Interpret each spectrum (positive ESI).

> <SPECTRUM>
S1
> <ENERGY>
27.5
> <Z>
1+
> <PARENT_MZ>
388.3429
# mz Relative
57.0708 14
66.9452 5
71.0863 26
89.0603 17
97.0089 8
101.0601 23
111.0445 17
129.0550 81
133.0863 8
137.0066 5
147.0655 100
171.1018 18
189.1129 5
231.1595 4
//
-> [M+NH4]+ of C22H42O4: Di(2-ethylhexyl) adipate, CCCCC(CC)COC(=O)CCCCC(=O)OCC(CC)CCCC. Likely class: Fatty Acyls. tR 381 s.
Possible structures for C22H42O4 [M+NH4]+ (probability): Di(2-ethylhexyl) adipate, CCCCC(CC)COC(=O)CCCCC(=O)OCC(CC)CCCC, p=0.92; other, p=0.08

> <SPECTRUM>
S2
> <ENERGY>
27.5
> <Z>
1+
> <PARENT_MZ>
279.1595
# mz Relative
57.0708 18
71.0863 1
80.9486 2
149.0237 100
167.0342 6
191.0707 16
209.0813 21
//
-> C16H23O4+; most likely C16H22O4 as [M+H]+. No structure assigned. Likely class: Benzene and substituted derivatives. tR 420 s.
Possible structures for C16H22O4 [M+H]+ (probability): 2-O-pentan-2-yl 1-O-propyl benzene-1,2-dicarboxylate, CCCOC(=O)c1ccccc1C(=O)OC(C)CCC, p=0.06; Dibutyl phthalate, CCCCOC(=O)c1ccccc1C(=O)OCCCC, p=0.04; Diisobutyl phthalate, CC(C)COC(=O)c1ccccc1C(=O)OCC(C)C, p=0.03; other, p=0.87

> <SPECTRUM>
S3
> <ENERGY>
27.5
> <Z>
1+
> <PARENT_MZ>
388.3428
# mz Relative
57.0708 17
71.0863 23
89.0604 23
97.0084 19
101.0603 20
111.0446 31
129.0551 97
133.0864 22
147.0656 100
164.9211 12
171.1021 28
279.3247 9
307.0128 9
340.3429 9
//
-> [M+NH4]+ of C22H42O4: Di(2-ethylhexyl) adipate, CCCCC(CC)COC(=O)CCCCC(=O)OCC(CC)CCCC. Likely class: Fatty Acyls. tR 403 s.
Possible structures for C22H42O4 [M+NH4]+ (probability): Di(2-ethylhexyl) adipate, CCCCC(CC)COC(=O)CCCCC(=O)OCC(CC)CCCC, p=0.90; other, p=0.10

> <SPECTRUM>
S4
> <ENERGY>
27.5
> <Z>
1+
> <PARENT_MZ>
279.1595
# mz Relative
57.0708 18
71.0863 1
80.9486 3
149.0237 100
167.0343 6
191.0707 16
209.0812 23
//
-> C16H23O4+; most likely C16H22O4 as [M+H]+. No structure assigned. Likely class: Benzene and substituted derivatives. tR 409 s.
Possible structures for C16H22O4 [M+H]+ (probability): 2-O-pentan-2-yl 1-O-propyl benzene-1,2-dicarboxylate, CCCOC(=O)c1ccccc1C(=O)OC(C)CCC, p=0.06; Dibutyl phthalate, CCCCOC(=O)c1ccccc1C(=O)OCCCC, p=0.04; Diisobutyl phthalate, CC(C)COC(=O)c1ccccc1C(=O)OCC(C)C, p=0.03; other, p=0.87

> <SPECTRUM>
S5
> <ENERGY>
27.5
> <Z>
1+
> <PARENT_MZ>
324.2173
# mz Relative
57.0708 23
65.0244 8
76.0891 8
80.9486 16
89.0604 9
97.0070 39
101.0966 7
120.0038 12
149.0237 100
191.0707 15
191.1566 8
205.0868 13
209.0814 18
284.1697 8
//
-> C18H30NO4+; most likely C18H26O4 as [M+NH4]+. No structure assigned. Likely class: Benzene and substituted derivatives. tR 380 s.

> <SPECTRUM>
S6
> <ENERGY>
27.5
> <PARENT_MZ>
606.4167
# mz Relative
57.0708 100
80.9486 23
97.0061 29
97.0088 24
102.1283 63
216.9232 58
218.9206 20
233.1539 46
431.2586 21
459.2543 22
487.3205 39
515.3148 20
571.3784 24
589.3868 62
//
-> No annotation. tR 403 s.

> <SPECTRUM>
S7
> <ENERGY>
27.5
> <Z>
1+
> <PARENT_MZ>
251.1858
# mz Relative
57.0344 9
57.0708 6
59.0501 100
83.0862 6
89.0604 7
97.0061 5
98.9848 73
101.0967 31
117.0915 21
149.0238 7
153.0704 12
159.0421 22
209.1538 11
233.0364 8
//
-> C12H27O5+; most likely C12H26O5 as [M+H]+. No structure assigned. Likely class: Organooxygen compounds. tR 419 s.
Possible structures for C12H26O5 [M+H]+ (probability): Tetrapropylene glycol, CC(O)COC(C)COC(C)COC(C)CO, p=0.31; 1-[2-[2-(2-hydroxypropoxy)propoxy]propoxy]propan-2-ol, CC(O)COCC(C)OCC(C)OCC(C)O, p=0.06; 3-[3-[3-(3-hydroxypropoxy)propoxy]propoxy]propan-1-ol, OCCCOCCCOCCCOCCCO, p=0.05; CC(O)COC(C)COCC(C)OCC(C)O, p=0.03; other, p=0.55

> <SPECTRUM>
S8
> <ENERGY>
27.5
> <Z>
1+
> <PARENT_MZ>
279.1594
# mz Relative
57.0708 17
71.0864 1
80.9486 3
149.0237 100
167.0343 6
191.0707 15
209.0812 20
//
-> C16H23O4+; most likely C16H22O4 as [M+H]+. No structure assigned. Likely class: Benzene and substituted derivatives. tR 398 s.
Possible structures for C16H22O4 [M+H]+ (probability): 2-O-pentan-2-yl 1-O-propyl benzene-1,2-dicarboxylate, CCCOC(=O)c1ccccc1C(=O)OC(C)CCC, p=0.06; Dibutyl phthalate, CCCCOC(=O)c1ccccc1C(=O)OCCCC, p=0.04; Diisobutyl phthalate, CC(C)COC(=O)c1ccccc1C(=O)OCC(C)C, p=0.03; other, p=0.87

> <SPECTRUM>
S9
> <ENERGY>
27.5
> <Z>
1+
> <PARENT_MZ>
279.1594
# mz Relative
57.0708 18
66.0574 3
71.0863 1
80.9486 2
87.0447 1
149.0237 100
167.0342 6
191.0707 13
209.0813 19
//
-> C16H23O4+; most likely C16H22O4 as [M+H]+. No structure assigned. Likely class: Benzene and substituted derivatives. tR 388 s.
Possible structures for C16H22O4 [M+H]+ (probability): 2-O-pentan-2-yl 1-O-propyl benzene-1,2-dicarboxylate, CCCOC(=O)c1ccccc1C(=O)OC(C)CCC, p=0.06; Dibutyl phthalate, CCCCOC(=O)c1ccccc1C(=O)OCCCC, p=0.04; Diisobutyl phthalate, CC(C)COC(=O)c1ccccc1C(=O)OCC(C)C, p=0.03; other, p=0.87

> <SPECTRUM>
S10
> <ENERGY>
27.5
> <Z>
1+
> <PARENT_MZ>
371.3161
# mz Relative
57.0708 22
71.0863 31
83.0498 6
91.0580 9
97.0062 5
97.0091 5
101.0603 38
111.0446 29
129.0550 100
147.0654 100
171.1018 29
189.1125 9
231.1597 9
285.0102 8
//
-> Formula C22H42O4, ion [M+H]+. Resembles Di(2-ethylhexyl) adipate (C(CC)CC(CC)COC(=O)CCCCC(=O)OCC(CC)CCCC) but not peak for peak; possibly an isomer. Belongs to Lipids and lipid-like molecules > Fatty Acyls. tR 410 s.

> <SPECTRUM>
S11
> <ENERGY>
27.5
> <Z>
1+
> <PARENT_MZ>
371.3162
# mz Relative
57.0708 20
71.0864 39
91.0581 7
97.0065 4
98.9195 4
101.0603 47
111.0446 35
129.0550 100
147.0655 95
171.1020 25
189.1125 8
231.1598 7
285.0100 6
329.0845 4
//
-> Tentative: Di(2-ethylhexyl) adipate (C22H42O4, [M+H]+), CCCCC(CC)COC(=O)CCCCC(=O)OCC(CC)CCCC, or a close isomer. tR 388 s.

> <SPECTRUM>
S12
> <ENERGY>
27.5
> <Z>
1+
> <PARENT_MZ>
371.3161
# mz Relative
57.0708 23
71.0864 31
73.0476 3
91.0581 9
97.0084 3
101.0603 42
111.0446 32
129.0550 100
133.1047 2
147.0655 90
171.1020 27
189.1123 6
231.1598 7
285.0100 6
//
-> [M+H]+ of C22H42O4. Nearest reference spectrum Di(2-ethylhexyl) adipate, CCCCC(CC)COC(=O)CCCCC(=O)OCC(CC)CCCC; the fit is partial, so an isomer is as likely. tR 377 s.

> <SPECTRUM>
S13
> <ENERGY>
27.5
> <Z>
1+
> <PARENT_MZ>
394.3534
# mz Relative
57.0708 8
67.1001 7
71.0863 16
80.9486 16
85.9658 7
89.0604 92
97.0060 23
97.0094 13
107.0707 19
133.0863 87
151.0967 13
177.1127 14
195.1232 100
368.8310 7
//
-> C21H48NO5+; most likely C21H44O5 as [M+NH4]+. No structure assigned. Likely class: Organooxygen compounds. tR 403 s.
Possible structures for C21H44O5 [M+NH4]+ (probability): 2-[2-[2-(2-tridecoxyethoxy)ethoxy]ethoxy]ethanol, CCCCCCCCCCCCCOCCOCCOCCOCCO, p=0.13; 2-[2-[2-(2-tridecan-7-yloxyethoxy)ethoxy]ethoxy]ethanol, CCCCCCC(CCCCCC)OCCOCCOCCOCCO, p=0.06; CCCCCCCCCCCC(C)OCCOCCOCCOCCO (in silico), p=0.04; other, p=0.77

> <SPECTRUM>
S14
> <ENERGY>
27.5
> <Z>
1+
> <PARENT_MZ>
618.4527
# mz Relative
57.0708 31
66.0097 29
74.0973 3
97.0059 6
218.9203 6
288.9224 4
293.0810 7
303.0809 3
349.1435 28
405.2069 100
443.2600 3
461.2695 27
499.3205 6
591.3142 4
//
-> Unknown. tR 416 s.

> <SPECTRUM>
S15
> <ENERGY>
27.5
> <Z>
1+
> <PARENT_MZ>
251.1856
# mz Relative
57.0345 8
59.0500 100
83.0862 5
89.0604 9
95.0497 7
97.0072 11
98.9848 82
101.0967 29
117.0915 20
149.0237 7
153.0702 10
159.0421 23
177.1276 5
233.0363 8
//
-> C12H27O5+; most likely C12H26O5 as [M+H]+. No structure assigned. Likely class: Organooxygen compounds. tR 383 s.
Possible structures for C12H26O5 [M+H]+ (probability): Tetrapropylene glycol, CC(O)COC(C)COC(C)COC(C)CO, p=0.31; 1-[2-[2-(2-hydroxypropoxy)propoxy]propoxy]propan-2-ol, CC(O)COCC(C)OCC(C)OCC(C)O, p=0.06; 3-[3-[3-(3-hydroxypropoxy)propoxy]propoxy]propan-1-ol, OCCCOCCCOCCCOCCCO, p=0.05; CC(O)COC(C)COCC(C)OCC(C)O, p=0.03; other, p=0.55

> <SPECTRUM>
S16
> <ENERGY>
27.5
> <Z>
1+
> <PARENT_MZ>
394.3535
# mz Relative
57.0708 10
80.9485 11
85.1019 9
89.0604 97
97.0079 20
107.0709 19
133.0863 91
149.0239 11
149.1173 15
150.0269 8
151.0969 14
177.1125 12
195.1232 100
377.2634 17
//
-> C21H48NO5+; most likely C21H44O5 as [M+NH4]+. No structure assigned. Likely class: Organooxygen compounds. tR 413 s.
Possible structures for C21H44O5 [M+NH4]+ (probability): 2-[2-[2-(2-tridecoxyethoxy)ethoxy]ethoxy]ethanol, CCCCCCCCCCCCCOCCOCCOCCOCCO, p=0.13; 2-[2-[2-(2-tridecan-7-yloxyethoxy)ethoxy]ethoxy]ethanol, CCCCCCC(CCCCCC)OCCOCCOCCOCCO, p=0.06; CCCCCCCCCCCC(C)OCCOCCOCCOCCO (in silico), p=0.04; other, p=0.77

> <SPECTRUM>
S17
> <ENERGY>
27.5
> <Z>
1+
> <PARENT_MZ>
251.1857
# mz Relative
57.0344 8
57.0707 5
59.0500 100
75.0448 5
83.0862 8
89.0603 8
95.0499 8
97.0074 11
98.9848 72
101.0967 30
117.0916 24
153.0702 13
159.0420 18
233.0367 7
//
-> C12H27O5+; most likely C12H26O5 as [M+H]+. No structure assigned. tR 408 s.
Possible structures for C12H26O5 [M+H]+ (probability): Tetrapropylene glycol, CC(O)COC(C)COC(C)COC(C)CO, p=0.31; 1-[2-[2-(2-hydroxypropoxy)propoxy]propoxy]propan-2-ol, CC(O)COCC(C)OCC(C)OCC(C)O, p=0.06; 3-[3-[3-(3-hydroxypropoxy)propoxy]propoxy]propan-1-ol, OCCCOCCCOCCCOCCCO, p=0.05; CC(O)COC(C)COCC(C)OCC(C)O, p=0.03; other, p=0.55

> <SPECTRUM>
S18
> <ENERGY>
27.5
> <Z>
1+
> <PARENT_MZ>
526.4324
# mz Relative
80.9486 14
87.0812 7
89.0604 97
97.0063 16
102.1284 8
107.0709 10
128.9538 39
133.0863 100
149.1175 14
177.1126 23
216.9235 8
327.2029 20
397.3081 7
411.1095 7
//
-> C27H60NO8+; most likely C27H56O8 as [M+NH4]+. No structure assigned. Likely class: Organooxygen compounds. tR 384 s.
Possible structures for C27H56O8 [M+NH4]+ (probability): CCCCCCCCCCCCCOCCOCCOCCOCCOCCOCCOCCO, p=0.27; CC(C)CCCCCCCCCCOCCOCCOCCOCCOCCOCCOCCO, p=0.07; CCCCCCCCCCCC(C)OCCOCCOCCOCCOCCOCCOCCO (in silico), p=0.04; other, p=0.62

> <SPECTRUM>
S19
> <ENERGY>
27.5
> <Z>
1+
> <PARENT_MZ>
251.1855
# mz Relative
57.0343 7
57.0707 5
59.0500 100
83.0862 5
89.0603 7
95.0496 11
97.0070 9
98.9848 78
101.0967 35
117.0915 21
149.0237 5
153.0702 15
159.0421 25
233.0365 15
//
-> C12H27O5+; most likely C12H26O5 as [M+H]+. No structure assigned. Likely class: Organooxygen compounds. tR 398 s.
Possible structures for C12H26O5 [M+H]+ (probability): Tetrapropylene glycol, CC(O)COC(C)COC(C)COC(C)CO, p=0.31; 1-[2-[2-(2-hydroxypropoxy)propoxy]propoxy]propan-2-ol, CC(O)COCC(C)OCC(C)OCC(C)O, p=0.06; 3-[3-[3-(3-hydroxypropoxy)propoxy]propoxy]propan-1-ol, OCCCOCCCOCCCOCCCO, p=0.05; CC(O)COC(C)COCC(C)OCC(C)O, p=0.03; other, p=0.55

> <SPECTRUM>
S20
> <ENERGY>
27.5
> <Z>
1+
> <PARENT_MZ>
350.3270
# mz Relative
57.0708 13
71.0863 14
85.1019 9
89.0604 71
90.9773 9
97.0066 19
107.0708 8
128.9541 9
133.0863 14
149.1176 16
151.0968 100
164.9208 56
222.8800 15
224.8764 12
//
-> C19H44NO4+; most likely C19H40O4 as [M+NH4]+. No structure assigned. Likely class: Organooxygen compounds. tR 382 s.
Possible structures for C19H40O4 [M+NH4]+ (probability): 2-[2-(2-tridecoxyethoxy)ethoxy]ethanol, CCCCCCCCCCCCCOCCOCCOCCO, p=0.49; 2-[2-(2-tridecan-2-yloxyethoxy)ethoxy]ethanol, CCCCCCCCCCCC(C)OCCOCCOCCO, p=0.05; other, p=0.46

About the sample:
Species: Homo sapiens
Mass spectrometer: Thermo Q Exactive Orbitrap
Method: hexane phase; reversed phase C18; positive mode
Time: day 0
Treatment: adipogenic differentiation cocktail
Extract: hexane phase
Material: Adipocyte spheroids
Strain: TERT-hWA
Data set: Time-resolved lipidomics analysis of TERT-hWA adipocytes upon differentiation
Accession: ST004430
